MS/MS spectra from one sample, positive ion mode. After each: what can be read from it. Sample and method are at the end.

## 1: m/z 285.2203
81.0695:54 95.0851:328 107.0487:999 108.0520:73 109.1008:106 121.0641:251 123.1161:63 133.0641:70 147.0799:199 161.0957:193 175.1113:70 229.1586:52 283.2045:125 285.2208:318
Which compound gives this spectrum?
The ion is C20H29O+. Confidence 1.00. Observed at 13.1 min.
Peaks: 285.2208: C20H29O+ (precursor) | 229.1586: C16H21O+ (loss of C4H8) | 175.1113: C12H15O+ (loss of C8H14) | 161.0957: C11H13O+ (loss of C9H16) | 147.0799: C10H11O+ (loss of C10H18) | 133.0641: C9H9O+ (loss of C11H20) | 123.1161: C9H15+ (loss of C11H14O) | 121.0641: C8H9O+ (loss of C12H20) | 109.1008: C8H13+ (loss of C12H16O) | 107.0487: C7H7O+ (loss of C13H22) | 95.0851: C7H11+ (loss of C13H18O) | 81.0695: C6H9+

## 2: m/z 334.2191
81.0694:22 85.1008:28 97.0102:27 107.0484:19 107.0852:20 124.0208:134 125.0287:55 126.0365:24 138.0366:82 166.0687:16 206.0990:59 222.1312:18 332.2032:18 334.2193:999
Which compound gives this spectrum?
Ion formula probably C20H32NOS+. Confidence 0.68. Observed at 13.9 min.
Peaks: 334.2193: C20H32NOS+ (precursor) | 222.1312: C13H20NS+ (loss of C7H12O) | 206.0990: C12H16NS+ (loss of C8H16O) | 166.0687: C9H12NS+ (loss of C11H20O) | 138.0366: C7H8NS+ (loss of C13H24O) | 126.0365: C6H8NS+ | 125.0287: C6H7NS+• | 124.0208: C6H6NS+ | 107.0852: C8H11+ | 107.0484: C7H7O+ | 97.0102: C5H5S+ | 85.1008: C6H13+ | 81.0694: C6H9+

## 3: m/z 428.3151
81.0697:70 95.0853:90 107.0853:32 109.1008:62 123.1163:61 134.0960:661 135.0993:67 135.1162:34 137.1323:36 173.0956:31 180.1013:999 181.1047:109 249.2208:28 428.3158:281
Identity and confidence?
Ion C27H42NO3+, likely [M+H]+ of C27H41NO3; structure open. Likely class: Macrolide lactams. Confidence 0.98. Observed at 15.3 min.
Peaks: 428.3158: C27H42NO3+ (precursor) | 180.1013: C10H14NO2+ | 134.0960: C9H12N+ | 123.1163: C9H15+ | 109.1008: C8H13+ | 95.0853: C7H11+ | 81.0697: C6H9+
Chance of each structure for C27H41NO3 [M+H]+: C=CCCCC1CC(C)CCC(C)CC(C)C(=O)N(C)C(Cc2ccccc2)C(=O)O1: 17% | not listed: 83%

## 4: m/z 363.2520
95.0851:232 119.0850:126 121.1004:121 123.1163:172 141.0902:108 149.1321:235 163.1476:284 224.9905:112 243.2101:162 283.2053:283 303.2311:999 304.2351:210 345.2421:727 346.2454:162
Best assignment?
The ion is C22H35O4+. Confidence 1.00. Observed at 13.0 min.
Peaks: 345.2421: C22H33O3+ (loss of H2O) | 303.2311: C20H31O2+ (loss of C2H4O2) | 283.2053: C20H27O+ (loss of C2H8O3) | 243.2101: C18H27+ (loss of C4H8O4) | 163.1476: C12H19+ | 149.1321: C11H17+ | 141.0902: C8H13O2+ | 123.1163: C9H15+ | 121.1004: C9H13+ | 119.0850: C9H11+ | 95.0851: C7H11+

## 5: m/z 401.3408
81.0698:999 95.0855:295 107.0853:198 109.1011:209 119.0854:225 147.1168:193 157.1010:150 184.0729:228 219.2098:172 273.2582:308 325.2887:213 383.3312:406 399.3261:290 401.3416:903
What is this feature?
Ion C27H45O2+, likely [M+H]+ of C27H44O2; structure open. Confidence 0.85. Observed at 15.5 min.
Peaks: 401.3416: C27H45O2+ (precursor) | 383.3312: C27H43O+ (loss of H2O) | 325.2887: C24H37+ (loss of C3H8O2) | 273.2582: C20H33+ (loss of C7H12O2) | 219.2098: C16H27+ (loss of C11H18O2) | 157.1010: C12H13+ | 147.1168: C11H15+ | 119.0854: C9H11+ | 109.1011: C8H13+ | 107.0853: C8H11+ | 95.0855: C7H11+ | 81.0698: C6H9+
Chance of each structure for C27H44O2 [M+H]+: 7-Oxocholesterol, CC(C)CCCC(C)C1CCC2C3C(=O)C=C4CC(O)CCC4(C)C3CCC12C: 25% | CC(C)CCCC(C)C1C(=O)C=C2C3CCC4C(CO)CCC4(C)C3CCC21C: 10% | alfacalcidol, C=C1C(=CC=C2CCCC3(C)C2CCC3C(C)CCCC(C)C)CC(O)CC1O: 8% | cholesta-5,7-dien-3beta,25-diol, CC(CCCC(C)(C)O)C1CCC2C3=CC=C4CC(O)CCC4(C)C3CCC21C: 8% | not listed: 49%

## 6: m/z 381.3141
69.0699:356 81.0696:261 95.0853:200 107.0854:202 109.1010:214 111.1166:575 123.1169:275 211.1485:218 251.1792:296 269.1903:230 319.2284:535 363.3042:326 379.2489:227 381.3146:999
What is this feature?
The ion is C27H41O+. Likely class: Steroids and steroid derivatives. Confidence 1.00. Observed at 15.4 min.
Peaks: 381.3146: C27H41O+ (precursor) | 363.3042: C27H39+ (loss of H2O) | 269.1903: C19H25O+ (loss of C8H16) | 251.1792: C19H23+ (loss of C8H18O) | 211.1485: C16H19+ (loss of C11H22O) | 123.1169: C9H15+ | 111.1166: C8H15+ | 109.1010: C8H13+ | 107.0854: C8H11+ | 95.0853: C7H11+ | 81.0696: C6H9+ | 69.0699: C5H9+

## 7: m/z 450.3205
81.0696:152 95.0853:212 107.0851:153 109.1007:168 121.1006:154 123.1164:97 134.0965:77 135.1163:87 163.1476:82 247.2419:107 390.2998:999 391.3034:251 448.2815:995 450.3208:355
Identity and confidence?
The ion is C26H44NO5+. Confidence 0.99. Observed at 14.0 min.
Peaks: 450.3208: C26H44NO5+ (precursor) | 390.2998: C24H40NO3+ (loss of C2H4O2) | 247.2419: C18H31+ | 163.1476: C12H19+ | 135.1163: C10H15+ | 134.0965: C9H12N+ | 123.1164: C9H15+ | 121.1006: C9H13+ | 109.1007: C8H13+ | 107.0851: C8H11+ | 95.0853: C7H11+ | 81.0696: C6H9+

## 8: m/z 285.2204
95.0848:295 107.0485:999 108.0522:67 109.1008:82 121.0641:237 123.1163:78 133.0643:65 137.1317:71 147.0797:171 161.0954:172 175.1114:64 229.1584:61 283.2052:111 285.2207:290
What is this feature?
The ion is C20H29O+. Confidence 1.00. Observed at 13.0 min.
Peaks: 285.2207: C20H29O+ (precursor) | 229.1584: C16H21O+ (loss of C4H8) | 175.1114: C12H15O+ (loss of C8H14) | 161.0954: C11H13O+ (loss of C9H16) | 147.0797: C10H11O+ (loss of C10H18) | 137.1317: C10H17+ (loss of C10H12O) | 133.0643: C9H9O+ (loss of C11H20) | 123.1163: C9H15+ (loss of C11H14O) | 121.0641: C8H9O+ (loss of C12H20) | 109.1008: C8H13+ (loss of C12H16O) | 107.0485: C7H7O+ (loss of C13H22) | 95.0848: C7H11+ (loss of C13H18O)

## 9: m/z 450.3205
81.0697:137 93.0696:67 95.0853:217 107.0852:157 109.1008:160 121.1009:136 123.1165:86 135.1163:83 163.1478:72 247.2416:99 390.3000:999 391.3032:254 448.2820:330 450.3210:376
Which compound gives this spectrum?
The ion is C26H44NO5+. Confidence 0.99. Observed at 14.0 min.
Peaks: 450.3210: C26H44NO5+ (precursor) | 390.3000: C24H40NO3+ (loss of C2H4O2) | 247.2416: C18H31+ | 163.1478: C12H19+ | 135.1163: C10H15+ | 123.1165: C9H15+ | 121.1009: C9H13+ | 109.1008: C8H13+ | 107.0852: C8H11+ | 95.0853: C7H11+ | 93.0696: C7H9+ | 81.0697: C6H9+

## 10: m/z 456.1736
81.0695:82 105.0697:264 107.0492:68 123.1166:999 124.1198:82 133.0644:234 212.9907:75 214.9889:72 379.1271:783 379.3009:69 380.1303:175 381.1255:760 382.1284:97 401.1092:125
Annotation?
Ion C22H35BrNO4+, likely [M+NH4]+ of C22H31BrO4; structure open. Likely class: Prenol lipids. Confidence 0.96. Observed at 13.8 min.
Peaks: 379.1271: C20H28BrO2+ (loss of C2H7NO2) | 212.9907: C9H10BrO+ | 133.0644: C9H9O+ | 123.1166: C9H15+ | 107.0492: C7H7O+ | 105.0697: C8H9+ | 81.0695: C6H9+
Chance of each structure for C22H31BrO4 [M+NH4]+: CC(=O)OC1(C)CCCC(C)(C)C1CC(=O)C(C)=CCCc1coc(Br)c1: 22% | not listed: 78%

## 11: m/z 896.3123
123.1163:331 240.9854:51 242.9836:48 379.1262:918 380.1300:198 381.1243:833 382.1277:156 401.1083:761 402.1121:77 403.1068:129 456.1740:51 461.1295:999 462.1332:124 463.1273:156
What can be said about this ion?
No annotation. Observed at 13.4 min.

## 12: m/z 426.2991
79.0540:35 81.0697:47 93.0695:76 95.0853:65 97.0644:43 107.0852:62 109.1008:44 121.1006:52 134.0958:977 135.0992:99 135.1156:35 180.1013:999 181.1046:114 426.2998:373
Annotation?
The ion is C27H40NO3+. Confidence 0.99. Observed at 13.9 min.
Peaks: 426.2998: C27H40NO3+ (precursor) | 180.1013: C10H14NO2+ | 134.0958: C9H12N+ | 121.1006: C9H13+ | 109.1008: C8H13+ | 107.0852: C8H11+ | 97.0644: C6H9O+ | 95.0853: C7H11+ | 93.0695: C7H9+ | 81.0697: C6H9+

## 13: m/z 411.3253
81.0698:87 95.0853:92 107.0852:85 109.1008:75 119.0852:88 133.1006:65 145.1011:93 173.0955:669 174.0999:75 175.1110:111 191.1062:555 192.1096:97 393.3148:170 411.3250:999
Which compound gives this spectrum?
The ion is C28H43O2+. Likely class: Steroids and steroid derivatives. Confidence 1.00. Observed at 15.1 min.
Peaks: 411.3250: C28H43O2+ (precursor) | 393.3148: C28H41O+ (loss of H2O) | 191.1062: C12H15O2+ | 175.1110: C12H15O+ | 173.0955: C12H13O+ | 145.1011: C11H13+ | 133.1006: C10H13+ | 119.0852: C9H11+ | 109.1008: C8H13+ | 107.0852: C8H11+ | 95.0853: C7H11+ | 81.0698: C6H9+

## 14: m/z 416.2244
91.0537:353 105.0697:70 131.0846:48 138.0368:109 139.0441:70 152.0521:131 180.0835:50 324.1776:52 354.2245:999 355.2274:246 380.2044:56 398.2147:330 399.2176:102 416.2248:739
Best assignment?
Ion C24H34NO3S+, likely [M+H]+ of C24H33NO3S; structure open. Confidence 0.94. Observed at 13.5 min.
Peaks: 416.2248: C24H34NO3S+ (precursor) | 398.2147: C24H32NO2S+ (loss of H2O) | 380.2044: C24H30NOS+ (loss of 2 H2O) | 354.2245: C23H32NS+ (loss of CH2O3) | 324.1776: C21H26NS+ (loss of C3H8O3) | 180.0835: C10H14NS+ | 152.0521: C8H10NS+ | 138.0368: C7H8NS+ | 131.0846: C10H11+ | 105.0697: C8H9+ | 91.0537: C7H7+

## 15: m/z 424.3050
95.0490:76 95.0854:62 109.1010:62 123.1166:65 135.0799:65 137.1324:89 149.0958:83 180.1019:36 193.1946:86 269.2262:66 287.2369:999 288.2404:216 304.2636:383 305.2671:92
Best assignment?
The ion is C24H42NO5+. Likely class: Prenol lipids. Confidence 0.99. Observed at 15.0 min.
Peaks: 304.2636: C20H34NO+ (loss of C4H8O4) | 287.2369: C20H31O+ (loss of C4H11NO4) | 193.1946: C14H25+ | 149.0958: C10H13O+ | 137.1324: C10H17+ | 135.0799: C9H11O+ | 123.1166: C9H15+ | 109.1010: C8H13+ | 95.0854: C7H11+ | 95.0490: C6H7O+

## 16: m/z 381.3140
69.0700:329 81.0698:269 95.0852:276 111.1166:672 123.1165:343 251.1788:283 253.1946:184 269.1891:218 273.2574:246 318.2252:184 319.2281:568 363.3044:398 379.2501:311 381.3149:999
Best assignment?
The ion is C27H41O+. Likely class: Steroids and steroid derivatives. Confidence 1.00. Observed at 15.4 min.
Peaks: 381.3149: C27H41O+ (precursor) | 363.3044: C27H39+ (loss of H2O) | 273.2574: C20H33+ (loss of C7H8O) | 269.1891: C19H25O+ (loss of C8H16) | 253.1946: C19H25+ (loss of C8H16O) | 251.1788: C19H23+ (loss of C8H18O) | 123.1165: C9H15+ | 111.1166: C8H15+ | 95.0852: C7H11+ | 81.0698: C6H9+ | 69.0700: C5H9+

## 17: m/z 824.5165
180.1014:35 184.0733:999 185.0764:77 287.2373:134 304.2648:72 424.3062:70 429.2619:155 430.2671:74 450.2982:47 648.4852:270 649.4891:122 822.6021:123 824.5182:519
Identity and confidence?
phosphatidylcholine; PC 40:11; C48H74NO8P; [M+H]+. Observed at 15.2 min.
Peaks: 824.5182: C48H75NO8P+ (precursor) | 424.3062: C24H42NO5+ | 287.2373: C20H31O+ | 184.0733: C5H15NO4P+

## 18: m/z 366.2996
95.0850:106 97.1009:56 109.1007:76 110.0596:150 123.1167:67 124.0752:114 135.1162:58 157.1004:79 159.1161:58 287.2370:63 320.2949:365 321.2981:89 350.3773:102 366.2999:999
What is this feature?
Ion C22H40NO3+, likely [M+H]+ of C22H39NO3; structure open. Confidence 0.74. Observed at 14.3 min.
Peaks: 366.2999: C22H40NO3+ (precursor) | 320.2949: C21H38NO+ (loss of CH2O2) | 287.2370: C20H31O+ (loss of C2H9NO2) | 159.1161: C12H15+ | 157.1004: C12H13+ | 135.1162: C10H15+ | 124.0752: C7H10NO+ | 123.1167: C9H15+ | 110.0596: C6H8NO+ | 109.1007: C8H13+ | 97.1009: C7H13+ | 95.0850: C7H11+

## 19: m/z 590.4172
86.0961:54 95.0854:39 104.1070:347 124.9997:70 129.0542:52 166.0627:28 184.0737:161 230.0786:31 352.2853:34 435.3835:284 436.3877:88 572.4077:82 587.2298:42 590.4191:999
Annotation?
Fragments are those of a lysophosphatidylcholine. Mass fits LPC 23:2, C31H60NO7P, as [M+H]+. Observed at 15.5 min.
Peaks: 590.4191: C31H61NO7P+ (precursor) | 572.4077: C31H59NO6P+ (loss of H2O) | 435.3835: C28H51O3+ (loss of C3H10NO4P) | 352.2853: C21H38NO3+ | 230.0786: C6H17NO6P+ | 184.0737: C5H15NO4P+ | 166.0627: C5H13NO3P+ | 129.0542: C6H9O3+ | 124.9997: C2H6O4P+ | 104.1070: C5H14NO+ | 95.0854: C7H11+ | 86.0961: C5H12N+

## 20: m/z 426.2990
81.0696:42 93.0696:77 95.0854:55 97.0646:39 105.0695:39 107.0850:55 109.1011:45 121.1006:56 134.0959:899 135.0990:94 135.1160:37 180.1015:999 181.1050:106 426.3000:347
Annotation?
The ion is C27H40NO3+. Confidence 0.99. Observed at 13.9 min.
Peaks: 426.3000: C27H40NO3+ (precursor) | 180.1015: C10H14NO2+ | 134.0959: C9H12N+ | 121.1006: C9H13+ | 109.1011: C8H13+ | 107.0850: C8H11+ | 95.0854: C7H11+ | 93.0696: C7H9+ | 81.0696: C6H9+

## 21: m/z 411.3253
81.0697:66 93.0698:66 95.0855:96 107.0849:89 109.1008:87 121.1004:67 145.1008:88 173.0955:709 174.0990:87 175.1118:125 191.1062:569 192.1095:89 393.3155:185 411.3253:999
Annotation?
The ion is C28H43O2+. Likely class: Steroids and steroid derivatives. Confidence 1.00. Observed at 15.1 min.
Peaks: 411.3253: C28H43O2+ (precursor) | 393.3155: C28H41O+ (loss of H2O) | 191.1062: C12H15O2+ | 175.1118: C12H15O+ | 173.0955: C12H13O+ | 145.1008: C11H13+ | 121.1004: C9H13+ | 109.1008: C8H13+ | 107.0849: C8H11+ | 95.0855: C7H11+ | 93.0698: C7H9+ | 81.0697: C6H9+

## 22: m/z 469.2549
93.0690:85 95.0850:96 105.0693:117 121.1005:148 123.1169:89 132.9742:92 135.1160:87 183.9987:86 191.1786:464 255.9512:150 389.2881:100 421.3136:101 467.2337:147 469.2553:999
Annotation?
Ion C26H38NaO6+, likely [M+Na]+ of C26H38O6; structure open. Confidence 0.98. Observed at 13.2 min.
Peaks: 469.2553: C26H38NaO6+ (precursor) | 191.1786: C14H23+ | 183.9987: C7H4O6+• | 135.1160: C10H15+ | 132.9742: CH2NaO6+ | 123.1169: C9H15+ | 121.1005: C9H13+ | 105.0693: C8H9+ | 95.0850: C7H11+ | 93.0690: C7H9+

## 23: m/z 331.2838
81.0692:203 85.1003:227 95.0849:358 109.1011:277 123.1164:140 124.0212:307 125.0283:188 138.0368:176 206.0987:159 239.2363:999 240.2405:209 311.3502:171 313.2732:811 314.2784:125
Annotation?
Ion C19H39O4+, likely [M+H]+ of C19H38O4; structure open. Confidence 0.90. Observed at 14.1 min.
Peaks: 313.2732: C19H37O3+ (loss of H2O) | 239.2363: C16H31O+ (loss of C3H8O3) | 123.1164: C9H15+ | 109.1011: C8H13+ | 95.0849: C7H11+ | 85.1003: C6H13+ | 81.0692: C6H9+

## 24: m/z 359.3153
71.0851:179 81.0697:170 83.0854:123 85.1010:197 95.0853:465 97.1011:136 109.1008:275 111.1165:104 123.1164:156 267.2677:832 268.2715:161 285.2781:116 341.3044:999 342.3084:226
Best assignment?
C21H42O4, [M+H]+: MG 18:0 or an isomer (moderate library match). Class: monoacylglycerol. Observed at 15.6 min.
Peaks: 341.3044: C21H41O3+ (loss of H2O) | 285.2781: C18H37O2+ (loss of C3H6O2) | 267.2677: C18H35O+ (loss of C3H8O3) | 123.1164: C9H15+ | 111.1165: C8H15+ | 109.1008: C8H13+ | 97.1011: C7H13+ | 95.0853: C7H11+ | 85.1010: C6H13+ | 83.0854: C6H11+ | 81.0697: C6H9+ | 71.0851: C5H11+

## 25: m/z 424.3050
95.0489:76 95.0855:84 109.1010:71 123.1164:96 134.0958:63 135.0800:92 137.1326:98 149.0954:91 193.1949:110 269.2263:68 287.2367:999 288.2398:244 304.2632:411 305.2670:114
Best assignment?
The ion is C24H42NO5+. Likely class: Prenol lipids. Confidence 0.99. Observed at 15.0 min.
Peaks: 304.2632: C20H34NO+ (loss of C4H8O4) | 287.2367: C20H31O+ (loss of C4H11NO4) | 193.1949: C14H25+ | 149.0954: C10H13O+ | 137.1326: C10H17+ | 135.0800: C9H11O+ | 123.1164: C9H15+ | 109.1010: C8H13+ | 95.0855: C7H11+ | 95.0489: C6H7O+

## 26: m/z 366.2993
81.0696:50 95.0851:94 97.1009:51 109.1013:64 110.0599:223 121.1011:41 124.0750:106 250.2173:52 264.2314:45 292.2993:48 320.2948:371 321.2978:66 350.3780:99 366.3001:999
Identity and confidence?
Ion C22H40NO3+, likely [M+H]+ of C22H39NO3; structure open. Confidence 0.75. Observed at 14.3 min.
Peaks: 366.3001: C22H40NO3+ (precursor) | 320.2948: C21H38NO+ (loss of CH2O2) | 292.2993: C20H38N+ (loss of C2H2O3) | 264.2314: C17H30NO+ (loss of C5H10O2) | 124.0750: C7H10NO+ | 121.1011: C9H13+ | 110.0599: C6H8NO+ | 109.1013: C8H13+ | 97.1009: C7H13+ | 95.0851: C7H11+ | 81.0696: C6H9+

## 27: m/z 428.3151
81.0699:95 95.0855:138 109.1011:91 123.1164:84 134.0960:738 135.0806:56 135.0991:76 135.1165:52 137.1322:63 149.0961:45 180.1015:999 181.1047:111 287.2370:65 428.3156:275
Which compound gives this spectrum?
Ion C27H42NO3+, likely [M+H]+ of C27H41NO3; structure open. Likely class: Macrolide lactams. Confidence 0.97. Observed at 15.2 min.
Peaks: 428.3156: C27H42NO3+ (precursor) | 287.2370: C20H31O+ (loss of C7H11NO2) | 180.1015: C10H14NO2+ | 149.0961: C10H13O+ | 137.1322: C10H17+ | 135.1165: C10H15+ | 135.0806: C9H11O+ | 134.0960: C9H12N+ | 123.1164: C9H15+ | 109.1011: C8H13+ | 95.0855: C7H11+ | 81.0699: C6H9+
Chance of each structure for C27H41NO3 [M+H]+: C=CCCCC1CC(C)CCC(C)CC(C)C(=O)N(C)C(Cc2ccccc2)C(=O)O1: 16% | not listed: 84%

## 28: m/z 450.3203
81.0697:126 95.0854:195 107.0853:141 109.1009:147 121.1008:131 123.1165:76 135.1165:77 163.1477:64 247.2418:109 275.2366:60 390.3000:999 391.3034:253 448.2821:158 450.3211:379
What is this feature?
The ion is C26H44NO5+. Confidence 0.99. Observed at 14.1 min.
Peaks: 450.3211: C26H44NO5+ (precursor) | 390.3000: C24H40NO3+ (loss of C2H4O2) | 275.2366: C19H31O+ (loss of C7H13NO4) | 247.2418: C18H31+ | 163.1477: C12H19+ | 135.1165: C10H15+ | 123.1165: C9H15+ | 121.1008: C9H13+ | 109.1009: C8H13+ | 107.0853: C8H11+ | 95.0854: C7H11+ | 81.0697: C6H9+

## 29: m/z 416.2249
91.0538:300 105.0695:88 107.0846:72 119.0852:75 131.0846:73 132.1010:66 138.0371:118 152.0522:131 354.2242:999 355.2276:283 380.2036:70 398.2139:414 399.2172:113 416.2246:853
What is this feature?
Ion C24H34NO3S+, likely [M+H]+ of C24H33NO3S; structure open. Confidence 0.93. Observed at 13.5 min.
Peaks: 416.2246: C24H34NO3S+ (precursor) | 398.2139: C24H32NO2S+ (loss of H2O) | 380.2036: C24H30NOS+ (loss of 2 H2O) | 354.2242: C23H32NS+ (loss of CH2O3) | 152.0522: C8H10NS+ | 138.0371: C7H8NS+ | 132.1010: C6H14NO2+ | 131.0846: C10H11+ | 119.0852: C9H11+ | 107.0846: C8H11+ | 105.0695: C8H9+ | 91.0538: C7H7+

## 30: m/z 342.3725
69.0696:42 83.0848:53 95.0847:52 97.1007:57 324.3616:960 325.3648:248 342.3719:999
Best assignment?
The ion is C22H48NO+. Confidence 0.99. Observed at 14.8 min.
Peaks: 342.3719: C22H48NO+ (precursor) | 324.3616: C22H46N+ (loss of H2O) | 97.1007: C7H13+ | 95.0847: C7H11+ | 83.0848: C6H11+ | 69.0696: C5H9+
Chance of each structure for C22H47NO [M+H]+: 1-aminodocosan-2-ol, CCCCCCCCCCCCCCCCCCCCC(O)CN: 12% | not listed: 88%

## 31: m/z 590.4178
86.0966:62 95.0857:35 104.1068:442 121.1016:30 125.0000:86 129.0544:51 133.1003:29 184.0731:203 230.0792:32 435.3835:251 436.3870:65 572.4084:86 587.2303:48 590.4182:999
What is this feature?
LPC 23:2, C31H60NO7P, [M+H]+; lysophosphatidylcholine by its class-specific fragments. Observed at 15.5 min.
Peaks: 590.4182: C31H61NO7P+ (precursor) | 572.4084: C31H59NO6P+ (loss of H2O) | 435.3835: C28H51O3+ (loss of C3H10NO4P) | 184.0731: C5H15NO4P+ | 133.1003: C10H13+ | 129.0544: C6H9O3+ | 125.0000: C2H6O4P+ | 121.1016: C9H13+ | 104.1068: C5H14NO+ | 95.0857: C7H11+ | 86.0966: C5H12N+

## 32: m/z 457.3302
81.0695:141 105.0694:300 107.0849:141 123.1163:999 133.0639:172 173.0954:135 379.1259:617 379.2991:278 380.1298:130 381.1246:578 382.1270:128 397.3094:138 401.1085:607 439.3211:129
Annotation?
The ion is C29H45O4+. Confidence 0.97. Observed at 13.7 min.
Peaks: 439.3211: C29H43O3+ (loss of H2O) | 397.3094: C27H41O2+ (loss of C2H4O2) | 379.2991: C27H39O+ (loss of C2H6O3) | 173.0954: C12H13O+ | 133.0639: C9H9O+ | 123.1163: C9H15+ | 107.0849: C8H11+ | 105.0694: C8H9+ | 81.0695: C6H9+

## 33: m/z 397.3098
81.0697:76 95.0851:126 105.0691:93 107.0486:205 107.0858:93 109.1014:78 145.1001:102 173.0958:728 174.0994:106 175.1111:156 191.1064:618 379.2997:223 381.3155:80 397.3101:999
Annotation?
Ion C27H41O2+, likely [M+H]+ of C27H40O2; structure open. Likely class: Steroids and steroid derivatives. Confidence 0.83. Observed at 14.4 min.
Peaks: 397.3101: C27H41O2+ (precursor) | 379.2997: C27H39O+ (loss of H2O) | 191.1064: C12H15O2+ | 175.1111: C12H15O+ | 173.0958: C12H13O+ | 145.1001: C11H13+ | 109.1014: C8H13+ | 107.0858: C8H11+ | 107.0486: C7H7O+ | 105.0691: C8H9+ | 95.0851: C7H11+ | 81.0697: C6H9+
Chance of each structure for C27H40O2 [M+H]+: CC(C)=CCCC(C)C1CCC2C3=C(CCC21C)C1(C)CCC(O)CC1=CC3=O (in silico): 13% | not listed: 87%

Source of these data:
Species: Dendrilla (sponge)
This injection: extract: dichloromethane-methanol (1:1); setting: Solomon Islands; material: frozen sponge tissue; method: C18 reversed phase, positive ESI, Bruker ImpactII Qq-TOF
Study: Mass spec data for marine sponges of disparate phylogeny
